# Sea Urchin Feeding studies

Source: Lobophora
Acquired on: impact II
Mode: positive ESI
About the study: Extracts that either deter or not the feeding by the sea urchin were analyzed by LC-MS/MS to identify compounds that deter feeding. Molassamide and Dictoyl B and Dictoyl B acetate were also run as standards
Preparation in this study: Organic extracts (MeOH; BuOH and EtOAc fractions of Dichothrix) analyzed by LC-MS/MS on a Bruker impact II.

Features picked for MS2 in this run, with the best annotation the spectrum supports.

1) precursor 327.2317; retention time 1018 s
strong (>30%): 173.132 [C13H17+ (C9H14O2 lost)] 267.211 [C20H27+ (C2H4O2 lost)]
medium (5-30%): 95.085 [C7H11+] 109.100 [C8H13+] 123.117 [C9H15+] 131.085 [C10H11+ (C12H20O2 lost)] 145.101 [C11H13+ (C11H18O2 lost)] 155.085 [C12H11+ (C10H20O2 lost)] 157.101 [C12H13+ (C10H18O2 lost)] 169.101 [C13H13+ (C9H18O2 lost)] 183.117 [C14H15+ (C8H16O2 lost)] 197.133 [C15H17+ (C7H14O2 lost)] 209.133 [C16H17+ (C6H14O2 lost)] 225.163 [C17H21+ (C5H10O2 lost)] 237.163 [C18H21+ (C4H10O2 lost)] 327.232 [precursor]
weak (<5%): 81.069 [C6H9+]
Interpretation: Ion formula C22H31O2+; adduct and structure open. (p = 1.00)

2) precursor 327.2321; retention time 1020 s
strong (>30%): 173.133 [C13H17+ (C9H14O2 lost)] 267.211 [C20H27+ (C2H4O2 lost)]
medium (5-30%): 95.085 [C7H11+] 109.101 [C8H13+] 119.085 [C9H11+] 123.117 [C9H15+] 131.085 [C10H11+ (C12H20O2 lost)] 145.101 [C11H13+ (C11H18O2 lost)] 155.086 [C12H11+ (C10H20O2 lost)] 169.101 [C13H13+ (C9H18O2 lost)] 183.117 [C14H15+ (C8H16O2 lost)] 197.133 [C15H17+ (C7H14O2 lost)] 209.133 [C16H17+ (C6H14O2 lost)] 211.148 [C16H19+ (C6H12O2 lost)] 225.164 [C17H21+ (C5H10O2 lost)] 327.231 [precursor]
weak (<5%): 81.069 [C6H9+]
Interpretation: Ion formula C22H31O2+; adduct and structure open. (p = 1.00)

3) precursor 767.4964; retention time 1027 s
strong (>30%): 285.243 [C17H33O3+] 313.274 [C19H37O3+]
medium (5-30%): 71.085 [C5H11+] 95.085 [C7H11+] 109.101 [C8H13+] 123.117 [C9H15+] 191.001 [C6H7O5S+] 211.206 [C14H27O+] 239.237 [C16H31O+] 303.254 523.472 [C33H63O4+] 539.287 [C25H47O10S+]
Interpretation: Likely formula C39H74O12S ([M+H]+, ion C39H75O12S+). Likely class: Glycerolipids. (p = 0.98)

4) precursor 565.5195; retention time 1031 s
strong (>30%): 265.252 [C18H33O+] 283.263 [C18H35O2+]
medium (5-30%): 83.086 [C6H11+] 95.085 [C7H11+] 97.101 [C7H13+] 109.100 [C8H13+] 121.102 [C9H13+] 125.096 [C8H13O+] 135.116 [C10H15+] 149.133 [C11H17+] 163.147 199.169 [C12H23O2+] 247.242 [C18H31+] 529.496 [C36H65O2+ (2 H2O lost)] 547.510 [C36H67O3+ (H2O lost)]
Interpretation: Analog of DG 36:2; mass difference -56.0262, -C3H4O. So [M+H]+ of C36H68O4. Treat the relationship as a lead only.

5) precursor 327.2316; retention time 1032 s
strong (>30%): 173.133 [C13H17+ (C9H14O2 lost)] 267.211 [C20H27+ (C2H4O2 lost)]
medium (5-30%): 81.069 [C6H9+] 95.085 [C7H11+] 109.101 [C8H13+] 131.085 [C10H11+ (C12H20O2 lost)] 145.101 [C11H13+ (C11H18O2 lost)] 169.100 [C13H13+ (C9H18O2 lost)] 183.117 [C14H15+ (C8H16O2 lost)] 197.132 [C15H17+ (C7H14O2 lost)] 211.148 [C16H19+ (C6H12O2 lost)] 225.164 [C17H21+ (C5H10O2 lost)] 327.232 [precursor]
Interpretation: Ion formula C22H31O2+; adduct and structure open. (p = 1.00)

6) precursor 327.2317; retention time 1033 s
strong (>30%): 267.211 [C20H27+ (C2H4O2 lost)]
medium (5-30%): 95.085 [C7H11+] 109.101 [C8H13+] 131.085 [C10H11+ (C12H20O2 lost)] 145.101 [C11H13+ (C11H18O2 lost)] 169.101 [C13H13+ (C9H18O2 lost)] 173.132 [C13H17+ (C9H14O2 lost)] 183.117 [C14H15+ (C8H16O2 lost)] 197.133 [C15H17+ (C7H14O2 lost)] 209.134 211.148 [C16H19+ (C6H12O2 lost)] 225.163 [C17H21+ (C5H10O2 lost)] 327.232 [precursor]
weak (<5%): 119.085 [C9H11+]
Interpretation: Ion formula C22H31O2+; adduct and structure open. (p = 1.00)

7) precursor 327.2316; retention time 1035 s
strong (>30%): 267.211 [C20H27+ (C2H4O2 lost)]
medium (5-30%): 95.085 [C7H11+] 131.085 [C10H11+ (C12H20O2 lost)] 145.101 [C11H13+ (C11H18O2 lost)] 155.085 [C12H11+ (C10H20O2 lost)] 169.100 [C13H13+ (C9H18O2 lost)] 173.133 [C13H17+ (C9H14O2 lost)] 183.116 [C14H15+ (C8H16O2 lost)] 197.132 [C15H17+ (C7H14O2 lost)] 225.163 [C17H21+ (C5H10O2 lost)] 327.232 [precursor]
weak (<5%): 185.132 [C14H17+ (C8H14O2 lost)]
Interpretation: Ion formula C22H31O2+; adduct and structure open. (p = 1.00)

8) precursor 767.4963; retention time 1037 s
strong (>30%): 285.242 [C17H33O3+] 313.274 [C19H37O3+]
medium (5-30%): 71.085 [C5H11+] 95.085 [C7H11+] 99.116 [C7H15+] 109.100 [C8H13+] 123.116 [C9H15+] 191.001 [C6H7O5S+] 211.205 [C14H27O+] 239.236 [C16H31O+] 523.471 [C33H63O4+] 539.287 [C25H47O10S+]
Interpretation: Likely formula C39H74O12S ([M+H]+, ion C39H75O12S+). Likely class: Glycerolipids. (p = 0.98)

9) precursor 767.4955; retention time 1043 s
strong (>30%): 143.143 [C9H19O+] 285.242 [C17H33O3+] 313.274 [C19H37O3+] 523.472 [C33H63O4+]
medium (5-30%): 69.069 [C5H9+] 81.069 [C6H9+] 85.064 [C5H9O+] 95.085 [C7H11+] 97.101 [C7H13+] 105.069 [C8H9+] 109.101 [C8H13+] 111.116 [C8H15+] 123.116 [C9H15+] 137.096 [C9H13O+] 191.001 [C6H7O5S+] 211.205 [C14H27O+] 239.236 [C16H31O+] 465.251 [C22H41O8S+] 539.287 [C25H47O10S+] 764.531
weak (<5%): 163.112 [C11H15O+]
Interpretation: Likely formula C39H74O12S ([M+H]+, ion C39H75O12S+). Likely class: Glycerolipids. (p = 0.94)

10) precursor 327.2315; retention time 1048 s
strong (>30%): 173.132 [C13H17+ (C9H14O2 lost)] 267.211 [C20H27+ (C2H4O2 lost)]
medium (5-30%): 105.070 [C8H9+] 109.100 131.085 [C10H11+ (C12H20O2 lost)] 145.101 [C11H13+ (C11H18O2 lost)] 157.100 [C12H13+ (C10H18O2 lost)] 169.101 [C13H13+ (C9H18O2 lost)] 183.117 [C14H15+ (C8H16O2 lost)] 197.132 [C15H17+ (C7H14O2 lost)] 209.132 [C16H17+ (C6H14O2 lost)] 225.164 [C17H21+ (C5H10O2 lost)] 327.231 [precursor]
Interpretation: Ion formula C22H31O2+; adduct and structure open. (p = 1.00)

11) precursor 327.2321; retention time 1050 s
strong (>30%): 173.132 [C13H17+ (C9H14O2 lost)] 267.211 [C20H27+ (C2H4O2 lost)]
medium (5-30%): 95.085 [C7H11+] 119.086 [C9H11+] 131.086 145.101 [C11H13+ (C11H18O2 lost)] 169.101 [C13H13+ (C9H18O2 lost)] 183.117 [C14H15+ (C8H16O2 lost)] 197.131 [C15H17+ (C7H14O2 lost)] 211.148 [C16H19+ (C6H12O2 lost)] 225.163 [C17H21+ (C5H10O2 lost)] 327.231 [precursor]
weak (<5%): 123.116 [C9H15+]
Interpretation: Ion formula C22H31O2+; adduct and structure open. (p = 1.00)

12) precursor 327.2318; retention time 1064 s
strong (>30%): 173.132 [C13H17+ (C9H14O2 lost)] 267.211 [C20H27+ (C2H4O2 lost)]
medium (5-30%): 95.085 [C7H11+] 109.101 [C8H13+] 131.085 [C10H11+ (C12H20O2 lost)] 145.101 [C11H13+ (C11H18O2 lost)] 157.101 [C12H13+ (C10H18O2 lost)] 169.101 [C13H13+ (C9H18O2 lost)] 183.117 [C14H15+ (C8H16O2 lost)] 197.132 [C15H17+ (C7H14O2 lost)] 209.132 [C16H17+ (C6H14O2 lost)] 225.164 [C17H21+ (C5H10O2 lost)] 327.232 [precursor]
weak (<5%): 119.085 [C9H11+]
Interpretation: Ion formula C22H31O2+; adduct and structure open. (p = 1.00)

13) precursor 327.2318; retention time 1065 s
strong (>30%): 173.132 [C13H17+ (C9H14O2 lost)] 267.210 [C20H27+ (C2H4O2 lost)]
medium (5-30%): 81.070 [C6H9+] 95.085 [C7H11+] 109.100 [C8H13+] 119.085 [C9H11+] 131.085 [C10H11+ (C12H20O2 lost)] 145.101 [C11H13+ (C11H18O2 lost)] 155.086 [C12H11+ (C10H20O2 lost)] 157.101 [C12H13+ (C10H18O2 lost)] 169.101 [C13H13+ (C9H18O2 lost)] 183.116 [C14H15+ (C8H16O2 lost)] 197.132 [C15H17+ (C7H14O2 lost)] 211.148 [C16H19+ (C6H12O2 lost)] 225.164 [C17H21+ (C5H10O2 lost)] 327.233 [precursor]
Interpretation: Ion formula C22H31O2+; adduct and structure open. (p = 1.00)

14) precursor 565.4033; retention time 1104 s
strong (>30%): 565.403 [precursor]
medium (5-30%): 81.069 [C6H9+] 95.085 [C7H11+] 107.086 [C8H11+] 119.085 [C9H11+] 121.100 [C9H13+] 133.065 [C9H9O+] 135.080 [C9H11O+] 137.096 [C9H13O+] 145.100 [C11H13+] 147.117 [C11H15+] 157.101 [C12H13+] 171.117 [C13H15+] 183.117 [C14H15+] 185.133 191.143 [C13H19O+] 197.132 [C15H17+] 205.158 [C14H21O+] 217.158 [C15H21O+] 473.343
weak (<5%): 161.133 [C12H17+] 475.355 [C33H47O2+ (C7H6 lost)]
Interpretation: Canthaxanthin (Euglenanone), CC(C=CC=C(C)C=CC1=C(C)C(=O)CCC1(C)C)=CC=CC=C(C)C=CC=C(C)C=CC1=C(C)C(=O)CCC1(C)C or a close isomer (C40H52O2, [M+H]+). Likely class: Prenol lipids. (p = 0.90).
Candidates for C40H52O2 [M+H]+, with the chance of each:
Canthaxanthin (Euglenanone), CC(C=CC=C(C)C=CC1=C(C)C(=O)CCC1(C)C)=CC=CC=C(C)C=CC=C(C)C=CC1=C(C)C(=O)CCC1(C)C 0.31
CC(C=CC=C(C)C=CC1=CC(=O)C(C)CC1(C)C)=CC=CC=C(C)C=CC=C(C)C=CC1=C(C)C(=O)CCC1(C)C 0.06
CC(C=CC=C(C)C=CC1=C(C)CC(=O)CC1(C)C)=CC=CC=C(C)C=CC=C(C)C=CC1=C(C)CC(=O)CC1(C)C 0.05
CC(=O)C1=C(C=CC(C)=CC=CC(C)=CC=CC=C(C)C=CC=C(C)C=CC2=C(C(C)=O)CCC2(C)C)C(C)(C)CC1 0.04
none of these 0.54

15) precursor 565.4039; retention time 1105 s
strong (>30%): 133.064 [C9H9O+] 565.402 [precursor]
medium (5-30%): 93.070 [C7H9+] 95.085 [C7H11+] 107.085 [C8H11+] 119.085 [C9H11+] 121.100 [C9H13+] 135.080 [C9H11O+] 137.095 [C9H13O+] 143.085 [C11H11+] 145.101 [C11H13+] 147.116 [C11H15+] 149.096 [C10H13O+] 157.101 [C12H13+] 159.116 [C12H15+] 171.117 [C13H15+] 183.117 [C14H15+] 191.143 [C13H19O+] 197.131 [C15H17+] 205.158 [C14H21O+] 209.132 [C16H17+] 473.342 [C33H45O2+ (C7H8 lost)]
Interpretation: Canthaxanthin (Euglenanone), CC(C=CC=C(C)C=CC1=C(C)C(=O)CCC1(C)C)=CC=CC=C(C)C=CC=C(C)C=CC1=C(C)C(=O)CCC1(C)C or a close isomer (C40H52O2, [M+H]+). Likely class: Prenol lipids. (p = 0.92).
Candidates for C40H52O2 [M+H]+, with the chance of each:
Canthaxanthin (Euglenanone), CC(C=CC=C(C)C=CC1=C(C)C(=O)CCC1(C)C)=CC=CC=C(C)C=CC=C(C)C=CC1=C(C)C(=O)CCC1(C)C 0.31
CC(C=CC=C(C)C=CC1=CC(=O)C(C)CC1(C)C)=CC=CC=C(C)C=CC=C(C)C=CC1=C(C)C(=O)CCC1(C)C 0.06
CC(C=CC=C(C)C=CC1=C(C)CC(=O)CC1(C)C)=CC=CC=C(C)C=CC=C(C)C=CC1=C(C)CC(=O)CC1(C)C 0.05
CC(=O)C1=C(C=CC(C)=CC=CC(C)=CC=CC=C(C)C=CC=C(C)C=CC2=C(C(C)=O)CCC2(C)C)C(C)(C)CC1 0.04
none of these 0.54

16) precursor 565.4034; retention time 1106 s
strong (>30%): 565.403 [precursor]
medium (5-30%): 93.069 [C7H9+] 95.085 [C7H11+] 107.085 [C8H11+] 119.085 [C9H11+] 121.101 [C9H13+] 133.065 [C9H9O+] 135.080 [C9H11O+] 143.085 [C11H11+] 145.101 [C11H13+] 147.116 [C11H15+] 157.101 [C12H13+] 161.132 [C12H17+] 171.117 [C13H15+] 183.117 [C14H15+] 191.143 [C13H19O+] 197.133 [C15H17+] 203.143 [C14H19O+] 205.159 [C14H21O+] 209.132 [C16H17+] 217.158 [C15H21O+] 473.342 [C33H45O2+ (C7H8 lost)]
Interpretation: Canthaxanthin (Euglenanone), CC(C=CC=C(C)C=CC1=C(C)C(=O)CCC1(C)C)=CC=CC=C(C)C=CC=C(C)C=CC1=C(C)C(=O)CCC1(C)C or a close isomer (C40H52O2, [M+H]+). Likely class: Prenol lipids. (p = 0.92).
Candidates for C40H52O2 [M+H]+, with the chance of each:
Canthaxanthin (Euglenanone), CC(C=CC=C(C)C=CC1=C(C)C(=O)CCC1(C)C)=CC=CC=C(C)C=CC=C(C)C=CC1=C(C)C(=O)CCC1(C)C 0.31
CC(C=CC=C(C)C=CC1=CC(=O)C(C)CC1(C)C)=CC=CC=C(C)C=CC=C(C)C=CC1=C(C)C(=O)CCC1(C)C 0.06
CC(C=CC=C(C)C=CC1=C(C)CC(=O)CC1(C)C)=CC=CC=C(C)C=CC=C(C)C=CC1=C(C)CC(=O)CC1(C)C 0.05
CC(=O)C1=C(C=CC(C)=CC=CC(C)=CC=CC=C(C)C=CC=C(C)C=CC2=C(C(C)=O)CCC2(C)C)C(C)(C)CC1 0.04
none of these 0.54

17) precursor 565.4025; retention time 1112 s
strong (>30%): 565.403 [precursor]
medium (5-30%): 93.070 [C7H9+] 95.085 [C7H11+] 107.085 [C8H11+] 109.101 [C8H13+] 119.085 [C9H11+] 121.101 [C9H13+] 133.064 [C9H9O+] 135.080 [C9H11O+] 145.101 [C11H13+] 147.116 [C11H15+] 157.101 [C12H13+] 171.116 [C13H15+] 183.117 [C14H15+] 191.143 [C13H19O+] 195.116 [C15H15+] 197.133 [C15H17+] 203.143 [C14H19O+] 205.159 [C14H21O+] 209.133 [C16H17+] 473.341 [C33H45O2+ (C7H8 lost)] 563.387
Interpretation: Canthaxanthin (Euglenanone), CC(C=CC=C(C)C=CC1=C(C)C(=O)CCC1(C)C)=CC=CC=C(C)C=CC=C(C)C=CC1=C(C)C(=O)CCC1(C)C or a close isomer (C40H52O2, [M+H]+). Likely class: Prenol lipids. (p = 0.91).
Candidates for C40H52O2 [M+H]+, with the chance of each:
Canthaxanthin (Euglenanone), CC(C=CC=C(C)C=CC1=C(C)C(=O)CCC1(C)C)=CC=CC=C(C)C=CC=C(C)C=CC1=C(C)C(=O)CCC1(C)C 0.31
CC(C=CC=C(C)C=CC1=CC(=O)C(C)CC1(C)C)=CC=CC=C(C)C=CC=C(C)C=CC1=C(C)C(=O)CCC1(C)C 0.06
CC(C=CC=C(C)C=CC1=C(C)CC(=O)CC1(C)C)=CC=CC=C(C)C=CC=C(C)C=CC1=C(C)CC(=O)CC1(C)C 0.05
CC(=O)C1=C(C=CC(C)=CC=CC(C)=CC=CC=C(C)C=CC=C(C)C=CC2=C(C(C)=O)CCC2(C)C)C(C)(C)CC1 0.04
none of these 0.54

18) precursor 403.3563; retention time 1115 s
strong (>30%): 137.059 [C8H9O2+]
medium (5-30%): 81.069 [C6H9+] 85.101 [C6H13+] 95.085 [C7H11+] 109.064 [C7H9O+] 149.095 [C10H13O+] 151.075 [C9H11O2+] 161.096 [C11H13O+] 175.112 [C12H15O+] 193.122 [C12H17O2+] 385.346 [C27H45O+ (H2O lost)] 403.356 [precursor]
weak (<5%): 71.084 121.101 125.059 163.111 [C11H15O+] 221.155 249.185 [C16H25O2+ (C11H22 lost)] 263.200 [C17H27O2+ (C10H20 lost)] 277.217 [C18H29O2+ (C9H18 lost)] 291.231 319.263
Interpretation: Ion formula C27H47O2+; adduct and structure open. Likely class: Prenol lipids. (p = 1.00)

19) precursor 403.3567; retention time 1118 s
strong (>30%): 137.059 [C8H9O2+]
medium (5-30%): 81.069 [C6H9+] 95.085 [C7H11+] 109.065 [C7H9O+] 135.080 [C9H11O+] 149.096 [C10H13O+] 151.075 [C9H11O2+] 161.096 [C11H13O+] 163.111 [C11H15O+] 175.111 [C12H15O+] 177.127 [C12H17O+] 189.128 [C13H17O+] 193.122 [C12H17O2+] 207.137 [C13H19O2+ (C14H28 lost)] 385.346 [C27H45O+ (H2O lost)] 403.357 [precursor]
weak (<5%): 85.101 [C6H13+] 221.153 [C14H21O2+ (C13H26 lost)] 249.184 [C16H25O2+ (C11H22 lost)] 263.200 [C17H27O2+ (C10H20 lost)] 277.215 [C18H29O2+ (C9H18 lost)] 291.232
Interpretation: Ion formula C27H47O2+; adduct and structure open. Likely class: Prenol lipids. (p = 1.00)

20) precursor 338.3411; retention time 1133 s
strong (>30%): 338.342 [precursor]
medium (5-30%): 69.069 [C5H9+] 81.069 [C6H9+] 83.085 [C6H11+] 93.069 [C7H9+] 95.085 [C7H11+] 97.101 [C7H13+] 100.075 [C5H10NO+] 114.091 [C6H12NO+] 121.101 [C9H13+] 135.116 [C10H15+] 303.305 [C22H39+ (H2O + NH3 lost)] 321.315 [C22H41O+ (NH3 lost)]
weak (<5%): 86.060 107.085 [C8H11+] 125.096 139.112 149.132 [C11H17+ (C11H27NO lost)] 163.148 198.185 212.202 226.217
Interpretation: [M+H]+ of C22H43NO. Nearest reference: FA 22:1 amide; the fit is partial. Belongs to fatty acid amide.

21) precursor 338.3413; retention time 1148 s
strong (>30%): 338.342 [precursor]
medium (5-30%): 69.069 [C5H9+] 81.069 [C6H9+] 83.085 [C6H11+] 95.085 [C7H11+] 97.100 [C7H13+] 100.075 [C5H10NO+] 109.101 [C8H13+] 121.101 [C9H13+] 135.117 [C10H15+] 303.305 [C22H39+ (H2O + NH3 lost)] 321.315 [C22H41O+ (NH3 lost)]
weak (<5%): 86.060 139.112 149.132 [C11H17+ (C11H27NO lost)] 163.149 170.154 184.170 212.201 240.233
Interpretation: C22H43NO, [M+H]+: FA 22:1 amide or an isomer (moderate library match). Belongs to fatty acid amide.

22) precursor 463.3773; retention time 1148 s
strong (>30%): 139.075 [C8H11O2+] 445.367 [C29H49O3+ (H2O lost)] 463.378 [precursor]
medium (5-30%): 83.085 [C6H11+] 88.112 95.085 [C7H11+] 109.065 [C7H9O+] 111.117 [C8H15+] 125.060 [C7H9O2+] 137.059 [C8H9O2+] 151.075 [C9H11O2+] 167.033 [C8H7O4+] 177.092 377.270 [C23H37O4+ (C6H14 lost)]
weak (<5%): 97.101 [C7H13+]
Interpretation: Ion formula C29H51O4+; adduct and structure open. (p = 0.96)

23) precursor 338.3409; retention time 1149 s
strong (>30%): 338.341 [precursor]
medium (5-30%): 69.069 [C5H9+] 81.069 [C6H9+] 83.085 [C6H11+] 95.085 [C7H11+] 97.101 [C7H13+] 100.075 [C5H10NO+] 109.101 [C8H13+] 114.091 [C6H12NO+] 135.117 [C10H15+] 303.304 [C22H39+ (H2O + NH3 lost)] 321.315 [C22H41O+ (NH3 lost)]
weak (<5%): 86.060 149.132 [C11H17+ (C11H27NO lost)] 156.138 170.153 184.169 198.185 240.231 268.264
Interpretation: [M+H]+ of C22H43NO. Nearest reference: FA 22:1 amide; the fit is partial. Compound class: fatty acid amide.

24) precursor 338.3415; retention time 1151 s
strong (>30%): 338.341 [precursor]
medium (5-30%): 69.069 [C5H9+] 81.069 [C6H9+] 83.085 [C6H11+] 95.085 [C7H11+] 97.101 [C7H13+] 100.075 [C5H10NO+] 107.085 [C8H11+] 114.091 [C6H12NO+] 135.117 [C10H15+] 303.305 [C22H39+ (H2O + NH3 lost)] 321.315 [C22H41O+ (NH3 lost)]
weak (<5%): 71.085 [C5H11+] 86.060 125.096 139.111 149.132 [C11H17+ (C11H27NO lost)] 156.138 170.154 184.169 212.201 254.248
Interpretation: C22H43NO, [M+H]+: FA 22:1 amide or an isomer (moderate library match). Class: fatty acid amide.

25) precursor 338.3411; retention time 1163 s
strong (>30%): 338.341 [precursor]
medium (5-30%): 69.069 [C5H9+] 83.085 [C6H11+] 95.085 [C7H11+] 97.101 [C7H13+] 109.101 [C8H13+] 111.117 [C8H15+] 135.116 [C10H15+] 321.316 [C22H41O+ (NH3 lost)]
weak (<5%): 149.132 [C11H17+ (C11H27NO lost)] 163.148 212.200
Interpretation: Tentative: FA 22:1 amide (C22H43NO, [M+H]+). The chain is known only by its carbons and double bonds. Class: fatty acid amide.
